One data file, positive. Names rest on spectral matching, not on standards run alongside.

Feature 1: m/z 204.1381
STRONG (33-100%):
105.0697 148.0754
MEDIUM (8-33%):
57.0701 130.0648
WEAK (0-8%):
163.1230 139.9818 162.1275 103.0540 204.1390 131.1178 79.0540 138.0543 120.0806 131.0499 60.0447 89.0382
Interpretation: Composition C13H18NO+; not identified further. Confidence 1.00. Elutes at 6.3 min.
Annotated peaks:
  57.0701 C4H9+ (C9H9NO lost)
  105.0697 C8H9+ (C5H9NO lost)
  130.0648 C9H8N+ (C4H10O lost)
  148.0754 C9H10NO+ (C4H8 lost)
  204.1390 precursor

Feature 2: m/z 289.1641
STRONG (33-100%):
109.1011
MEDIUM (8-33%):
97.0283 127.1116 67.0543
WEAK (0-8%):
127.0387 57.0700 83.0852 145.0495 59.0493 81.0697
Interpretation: Composition C14H25O6+; not identified further. Confidence 1.00. Elutes at 6.3 min.
Annotated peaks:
  57.0700 C4H9+
  67.0543 C5H7+
  97.0283 C5H5O2+ (C9H20O4 lost)
  109.1011 C8H13+ (C6H12O6 lost)
  127.0387 C6H7O3+ (C8H18O3 lost)
  127.1116 C8H15O+ (C6H10O5 lost)

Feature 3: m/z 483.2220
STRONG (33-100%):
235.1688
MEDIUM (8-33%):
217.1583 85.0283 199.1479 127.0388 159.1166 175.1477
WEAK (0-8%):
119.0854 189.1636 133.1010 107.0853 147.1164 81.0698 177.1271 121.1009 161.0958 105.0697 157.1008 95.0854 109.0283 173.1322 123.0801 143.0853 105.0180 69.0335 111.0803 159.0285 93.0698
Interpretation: Composition C24H35O10+; not identified further. Likely class: Prenol lipids. Confidence 0.97. Elutes at 6.3 min.
Annotated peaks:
  81.0698 C6H9+
  85.0283 C4H5O2+
  95.0854 C7H11+
  105.0697 C8H9+
  107.0853 C8H11+
  109.0283 C6H5O2+
  119.0854 C9H11+
  121.1009 C9H13+
  123.0801 C8H11O+
  127.0388 C6H7O3+
  133.1010 C10H13+
  147.1164 C11H15+
  157.1008 C12H13+
  159.1166 C12H15+
  161.0958 C11H13O+
  173.1322 C13H17+
  175.1477 C13H19+
  177.1271 C12H17O+
  189.1636 C14H21+
  199.1479 C15H19+
  217.1583 C15H21O+
  235.1688 C15H23O2+

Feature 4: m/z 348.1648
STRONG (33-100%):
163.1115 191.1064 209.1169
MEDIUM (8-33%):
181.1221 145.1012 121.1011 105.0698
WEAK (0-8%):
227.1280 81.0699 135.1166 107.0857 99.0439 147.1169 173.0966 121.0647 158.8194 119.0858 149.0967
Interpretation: C15H26NO8+; most likely C15H22O8 as [M+NH4]+. No structure assigned. Confidence 0.95. Elutes at 6.4 min.
Annotated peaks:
  81.0699 C6H9+
  105.0698 C8H9+
  107.0857 C8H11+
  121.1011 C9H13+
  135.1166 C10H15+
  145.1012 C11H13+
  163.1115 C11H15O+ (C4H11NO7 lost)
  181.1221 C11H17O2+ (C4H9NO6 lost)
  191.1064 C12H15O2+ (C3H11NO6 lost)
  209.1169 C12H17O3+ (C3H9NO5 lost)
  227.1280 C12H19O4+ (C3H7NO4 lost)

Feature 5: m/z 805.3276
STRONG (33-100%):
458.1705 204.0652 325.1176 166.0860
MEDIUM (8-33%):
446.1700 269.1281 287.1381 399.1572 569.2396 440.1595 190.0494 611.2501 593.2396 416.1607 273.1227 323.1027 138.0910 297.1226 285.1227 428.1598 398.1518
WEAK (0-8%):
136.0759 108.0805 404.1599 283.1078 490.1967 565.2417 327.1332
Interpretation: Formula C41H48N4O13, ion [M+H]+. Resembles Ep-PxB-5 (C=CC1=C(C)C(=Cc2[nH]c(C3c4[nH]c(Cc5[nH]c(C=O)c(C)c5CCOC5OC(CO)C(O)C(O)C5O)c(C)c4C(=O)C3C(=O)OC)c(CCC(=O)O)c2C)NC1=O) but not peak for peak; possibly an isomer. Elutes at 6.4 min.
Annotated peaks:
  136.0759 C8H10NO+
  138.0910 C8H12NO+
  166.0860 C9H12NO2+
  190.0494 C10H8NO3+
  204.0652 C11H10NO3+
  269.1281 C16H17N2O2+
  273.1227 C15H17N2O3+
  283.1078 C16H15N2O3+
  287.1381 C16H19N2O3+
  297.1226 C17H17N2O3+
  323.1027 C18H15N2O4+
  325.1176 C18H17N2O4+
  327.1332 C18H19N2O4+
  399.1572 C24H21N3O3+•
  404.1599 C23H22N3O4+
  416.1607 C24H22N3O4+
  428.1598 C25H22N3O4+
  440.1595 C26H22N3O4+
  446.1700 C25H24N3O5+
  458.1705 C26H24N3O5+
  490.1967 C27H28N3O6+
  565.2417 C32H37O9+
  569.2396 C32H33N4O6+
  593.2396 C34H33N4O6+
  611.2501 C34H35N4O7+ (C7H14O6 lost)

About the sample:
Sample origin: Nicotiana benthamiana
MS platform: Q Exactive
Genotype: transient expression of PmSPS1, KOMT1 and CYP719A26
Study: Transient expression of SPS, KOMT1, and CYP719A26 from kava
